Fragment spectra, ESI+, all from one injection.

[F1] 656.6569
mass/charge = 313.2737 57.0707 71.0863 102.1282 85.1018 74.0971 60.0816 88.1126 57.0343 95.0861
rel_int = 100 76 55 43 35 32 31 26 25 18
ann = [C19H37O3+] [C4H9+] [C5H11+] - [C6H13+] - - - [C3H5O+] [C7H11+]
Best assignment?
The ion is C41H86NO4+. Likely class: Glycerolipids. Elutes at 1652 s. CE 30.

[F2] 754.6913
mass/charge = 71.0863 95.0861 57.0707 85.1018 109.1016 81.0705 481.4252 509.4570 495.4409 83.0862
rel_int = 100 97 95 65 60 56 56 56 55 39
ann = [C5H11+] [C7H11+] [C4H9+] [C6H13+] [C8H13+] [C6H9+] [C30H57O4+] [C32H61O4+] [C31H59O4+] [C6H11+]
Which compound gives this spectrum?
The ion is C46H92NO6+. Likely class: Glycerolipids. Elutes at 1656 s. CE 30.

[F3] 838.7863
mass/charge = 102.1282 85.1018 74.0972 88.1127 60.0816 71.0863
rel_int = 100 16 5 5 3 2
ann = - [C6H13+] - - - -
Annotation?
The ion is C52H104NO6+. Likely class: Glycerolipids. Elutes at 1656 s. CE 30.

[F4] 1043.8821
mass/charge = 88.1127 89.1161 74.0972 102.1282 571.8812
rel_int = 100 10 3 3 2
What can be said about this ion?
Not annotated. Elutes at 1658 s. CE 30.

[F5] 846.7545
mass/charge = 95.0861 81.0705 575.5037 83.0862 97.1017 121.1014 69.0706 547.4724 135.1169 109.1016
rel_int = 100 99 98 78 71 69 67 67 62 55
ann = [C7H11+] [C6H9+] [C37H67O4+] [C6H11+] [C7H13+] [C9H13+] [C5H9+] [C35H63O4+] [C10H15+] [C8H13+]
Best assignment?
triacylglycerol; TG 50:3; C53H96O6; [M+NH4]+. Elutes at 1658 s. CE 30.

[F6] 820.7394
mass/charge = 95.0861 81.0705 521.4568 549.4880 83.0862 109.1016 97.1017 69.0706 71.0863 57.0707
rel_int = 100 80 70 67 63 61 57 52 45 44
ann = [C7H11+] [C6H9+] [C33H61O4+] [C35H65O4+] [C6H11+] [C8H13+] [C7H13+] [C5H9+] [C5H11+] [C4H9+]
Annotation?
[M+NH4]+ of TG 48:2, C51H94O6 (rule-based lipid annotation). Elutes at 1660 s. CE 30.

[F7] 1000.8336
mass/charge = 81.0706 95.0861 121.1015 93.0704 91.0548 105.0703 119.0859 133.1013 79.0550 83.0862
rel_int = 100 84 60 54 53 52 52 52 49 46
ann = [C6H9+] [C7H11+] [C9H13+] [C7H9+] [C7H7+] [C8H9+] [C9H11+] [C10H13+] [C6H7+] [C6H11+]
What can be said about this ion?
Ion formula probably C65H110NO6+. Elutes at 1660 s. CE 30.

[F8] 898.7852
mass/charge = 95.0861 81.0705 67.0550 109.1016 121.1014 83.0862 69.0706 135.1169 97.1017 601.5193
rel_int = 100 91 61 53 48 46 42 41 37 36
ann = [C7H11+] [C6H9+] [C5H7+] [C8H13+] [C9H13+] [C6H11+] [C5H9+] [C10H15+] [C7H13+] [C39H69O4+]
What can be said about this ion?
Level 3: TG 54:5 | C57H100O6 | [M+NH4]+. Elutes at 1666 s. CE 30.

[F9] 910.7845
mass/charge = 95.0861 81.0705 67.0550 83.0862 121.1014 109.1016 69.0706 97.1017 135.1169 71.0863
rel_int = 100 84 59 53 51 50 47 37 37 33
ann = [C7H11+] [C6H9+] [C5H7+] [C6H11+] [C9H13+] [C8H13+] [C5H9+] [C7H13+] [C10H15+] [C5H11+]
What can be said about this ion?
Ion formula probably C58H104NO6+. Elutes at 1667 s. CE 30.

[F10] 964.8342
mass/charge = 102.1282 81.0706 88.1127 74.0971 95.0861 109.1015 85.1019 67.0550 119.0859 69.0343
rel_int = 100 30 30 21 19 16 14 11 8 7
ann = - [C6H9+] - - [C7H11+] [C8H13+] [C6H13+] [C5H7+] [C9H11+] [C4H5O+]
Annotation?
The ion is C62H110NO6+. Elutes at 1670 s. CE 30.

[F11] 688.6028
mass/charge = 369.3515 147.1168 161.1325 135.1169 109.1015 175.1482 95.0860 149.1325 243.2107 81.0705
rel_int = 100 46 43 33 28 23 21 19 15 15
ann = [C27H45+] [C11H15+] [C12H17+] [C10H15+] [C8H13+] [C13H19+] [C7H11+] [C11H17+] [C18H27+] [C6H9+]
What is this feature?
cholesteryl ester; CE 20:5; C47H74O2; [M+NH4]+. Elutes at 1670 s. CE 30.

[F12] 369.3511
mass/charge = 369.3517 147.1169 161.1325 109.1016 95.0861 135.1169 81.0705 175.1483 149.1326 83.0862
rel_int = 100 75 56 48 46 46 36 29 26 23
ann = [C27H45+ precursor] [C11H15+] [C12H17+] [C8H13+] [C7H11+] [C10H15+] [C6H9+] [C13H19+ loss of C14H26] [C11H17+] [C6H11+]
What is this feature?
The ion is C27H45+. Likely class: Steroids and steroid derivatives. Possibly formed in the source. Elutes at 1673 s. CE 30.

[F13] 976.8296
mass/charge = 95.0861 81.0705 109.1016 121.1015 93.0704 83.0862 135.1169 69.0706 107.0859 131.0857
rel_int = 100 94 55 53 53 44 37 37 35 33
ann = [C7H11+] [C6H9+] [C8H13+] [C9H13+] [C7H9+] [C6H11+] [C10H15+] [C5H9+] [C8H11+] [C10H11+]
Annotation?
The ion is C63H110NO6+. Likely class: Glycerolipids. Elutes at 1677 s. CE 30.

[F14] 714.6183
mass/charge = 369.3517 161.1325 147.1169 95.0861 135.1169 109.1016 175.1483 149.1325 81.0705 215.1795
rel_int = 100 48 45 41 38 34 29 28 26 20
ann = [C27H45+] [C12H17+] [C11H15+] [C7H11+] [C10H15+] [C8H13+] [C13H19+] [C11H17+] [C6H9+] [C16H23+]
Which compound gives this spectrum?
CE 22:6, C49H76O2, [M+NH4]+; cholesteryl ester by its class-specific fragments. Elutes at 1677 s. CE 30.

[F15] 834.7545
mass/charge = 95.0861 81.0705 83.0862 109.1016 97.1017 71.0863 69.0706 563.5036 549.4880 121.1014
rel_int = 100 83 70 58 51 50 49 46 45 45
ann = [C7H11+] [C6H9+] [C6H11+] [C8H13+] [C7H13+] [C5H11+] [C5H9+] [C36H67O4+] [C35H65O4+] [C9H13+]
What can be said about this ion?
Lipid: TG 49:2 (C52H96O6, [M+NH4]+). Elutes at 1679 s. CE 30.

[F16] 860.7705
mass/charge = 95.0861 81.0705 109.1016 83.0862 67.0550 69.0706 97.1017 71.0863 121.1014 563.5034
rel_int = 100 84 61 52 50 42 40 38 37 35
ann = [C7H11+] [C6H9+] [C8H13+] [C6H11+] [C5H7+] [C5H9+] [C7H13+] [C5H11+] [C9H13+] [C36H67O4+]
What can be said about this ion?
[M+NH4]+ of TG 51:3, C54H98O6 (rule-based lipid annotation). Elutes at 1681 s. CE 30.

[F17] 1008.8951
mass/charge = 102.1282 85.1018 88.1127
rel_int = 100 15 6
ann = - [C6H13+] -
What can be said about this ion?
The ion is C65H118NO6+. Likely class: Glycerolipids. Elutes at 1683 s. CE 30.

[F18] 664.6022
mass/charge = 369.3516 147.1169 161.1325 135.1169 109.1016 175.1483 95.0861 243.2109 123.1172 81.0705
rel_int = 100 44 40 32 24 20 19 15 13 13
ann = [C27H45+] [C11H15+] [C12H17+] [C10H15+] [C8H13+] [C13H19+] [C7H11+] [C18H27+] [C9H15+] [C6H9+]
Annotation?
cholesteryl ester; CE 18:3; C45H74O2; [M+NH4]+. Elutes at 1685 s. CE 30.

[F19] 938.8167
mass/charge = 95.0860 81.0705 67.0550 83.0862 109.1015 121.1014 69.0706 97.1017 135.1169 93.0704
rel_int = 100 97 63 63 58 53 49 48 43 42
ann = [C7H11+] [C6H9+] [C5H7+] [C6H11+] [C8H13+] [C9H13+] [C5H9+] [C7H13+] [C10H15+] [C7H9+]
What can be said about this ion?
C60H108NO6+; most likely C60H104O6 as [M+NH4]+. No structure assigned. Likely class: Glycerolipids. Elutes at 1685 s. CE 30.

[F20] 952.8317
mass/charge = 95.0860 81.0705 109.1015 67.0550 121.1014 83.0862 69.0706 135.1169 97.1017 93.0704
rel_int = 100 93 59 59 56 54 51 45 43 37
ann = [C7H11+] [C6H9+] [C8H13+] [C5H7+] [C9H13+] [C6H11+] [C5H9+] [C10H15+] [C7H13+] [C7H9+]
Which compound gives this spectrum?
Ion formula probably C61H110NO6+. Elutes at 1689 s. CE 30.

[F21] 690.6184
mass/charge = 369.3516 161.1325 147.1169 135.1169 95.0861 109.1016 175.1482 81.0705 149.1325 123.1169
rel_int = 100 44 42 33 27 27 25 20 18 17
ann = [C27H45+] [C12H17+] [C11H15+] [C10H15+] [C7H11+] [C8H13+] [C13H19+] [C6H9+] [C11H17+] [C9H15+]
Annotation?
Level 3: CE 20:4 | C47H76O2 | [M+NH4]+. Elutes at 1689 s. CE 30.

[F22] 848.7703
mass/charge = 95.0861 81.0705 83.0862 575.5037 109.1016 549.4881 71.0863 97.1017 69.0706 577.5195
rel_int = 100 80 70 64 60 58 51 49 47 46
ann = [C7H11+] [C6H9+] [C6H11+] [C37H67O4+] [C8H13+] [C35H65O4+] [C5H11+] [C7H13+] [C5H9+] [C37H69O4+]
Which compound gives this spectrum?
Lipid: TG 50:2 (C53H98O6, [M+NH4]+). Elutes at 1690 s. CE 30.

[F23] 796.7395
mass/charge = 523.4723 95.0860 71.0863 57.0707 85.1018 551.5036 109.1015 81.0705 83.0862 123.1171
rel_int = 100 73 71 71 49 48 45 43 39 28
ann = [C33H63O4+] [C7H11+] [C5H11+] [C4H9+] [C6H13+] [C35H67O4+] [C8H13+] [C6H9+] [C6H11+] [C9H15+]
Best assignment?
Lipid: TG 46:0 (C49H94O6, [M+NH4]+). Elutes at 1690 s. CE 30.

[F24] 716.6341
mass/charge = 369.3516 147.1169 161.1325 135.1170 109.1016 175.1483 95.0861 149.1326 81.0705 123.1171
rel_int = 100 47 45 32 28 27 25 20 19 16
ann = [C27H45+] [C11H15+] [C12H17+] [C10H15+] [C8H13+] [C13H19+] [C7H11+] [C11H17+] [C6H9+] [C9H15+]
Which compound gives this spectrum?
Level 3: CE 22:5 | C49H78O2 | [M+NH4]+. Elutes at 1690 s. CE 30.

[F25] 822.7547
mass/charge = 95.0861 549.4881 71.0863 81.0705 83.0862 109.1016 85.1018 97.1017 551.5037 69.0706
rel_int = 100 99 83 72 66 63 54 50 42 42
ann = [C7H11+] [C35H65O4+] [C5H11+] [C6H9+] [C6H11+] [C8H13+] [C6H13+] [C7H13+] [C35H67O4+] [C5H9+]
What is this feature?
[M+NH4]+ of TG 48:1, C51H96O6 (rule-based lipid annotation). Elutes at 1692 s. CE 30.

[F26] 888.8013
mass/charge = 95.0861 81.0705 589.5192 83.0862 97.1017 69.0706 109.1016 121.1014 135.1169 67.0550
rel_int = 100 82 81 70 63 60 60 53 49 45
ann = [C7H11+] [C6H9+] [C38H69O4+] [C6H11+] [C7H13+] [C5H9+] [C8H13+] [C9H13+] [C10H15+] [C5H7+]
What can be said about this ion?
triacylglycerol; TG 53:3; C56H102O6; [M+NH4]+. Only the total of carbons and double bonds is known. Elutes at 1692 s. CE 30.

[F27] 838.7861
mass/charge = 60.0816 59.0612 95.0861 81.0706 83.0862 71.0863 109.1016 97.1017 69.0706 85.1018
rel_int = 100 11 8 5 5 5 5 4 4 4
ann = - - [C7H11+] [C6H9+] [C6H11+] [C5H11+] [C8H13+] [C7H13+] - -
Best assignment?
The ion is C52H104NO6+. Likely class: Glycerolipids. Elutes at 1696 s. CE 30.

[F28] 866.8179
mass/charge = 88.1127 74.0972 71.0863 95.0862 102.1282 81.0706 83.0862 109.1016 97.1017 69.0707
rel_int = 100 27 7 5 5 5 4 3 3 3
ann = - - [C5H11+] [C7H11+] - [C6H9+] [C6H11+] - - -
What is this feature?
The ion is C54H108NO6+. Likely class: Glycerolipids. Elutes at 1698 s. CE 30.

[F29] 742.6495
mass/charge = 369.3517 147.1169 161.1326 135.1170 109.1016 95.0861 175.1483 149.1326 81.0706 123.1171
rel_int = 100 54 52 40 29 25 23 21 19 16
ann = [C27H45+] [C11H15+] [C12H17+] [C10H15+] [C8H13+] [C7H11+] [C13H19+] [C11H17+] [C6H9+] [C9H15+]
What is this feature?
[M+NH4]+ of CE 24:6, C51H80O2 (rule-based lipid annotation). Elutes at 1699 s. CE 30.

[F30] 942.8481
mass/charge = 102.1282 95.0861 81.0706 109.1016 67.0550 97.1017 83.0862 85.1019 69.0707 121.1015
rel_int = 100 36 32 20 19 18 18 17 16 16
ann = - [C7H11+] [C6H9+] [C8H13+] [C5H7+] [C7H13+] [C6H11+] [C6H13+] [C5H9+] [C9H13+]
What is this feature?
The ion is C60H112NO6+. Likely class: Glycerolipids. Elutes at 1699 s. CE 30.

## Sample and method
Source: Homo sapiens
Mass spectrometer: Thermo Q Exactive Orbitrap
Study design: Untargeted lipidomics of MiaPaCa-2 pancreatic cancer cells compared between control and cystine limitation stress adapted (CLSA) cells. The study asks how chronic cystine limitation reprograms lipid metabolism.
Strain: MiaPaCa-2
Material: pancreatic cancer cells
Extract: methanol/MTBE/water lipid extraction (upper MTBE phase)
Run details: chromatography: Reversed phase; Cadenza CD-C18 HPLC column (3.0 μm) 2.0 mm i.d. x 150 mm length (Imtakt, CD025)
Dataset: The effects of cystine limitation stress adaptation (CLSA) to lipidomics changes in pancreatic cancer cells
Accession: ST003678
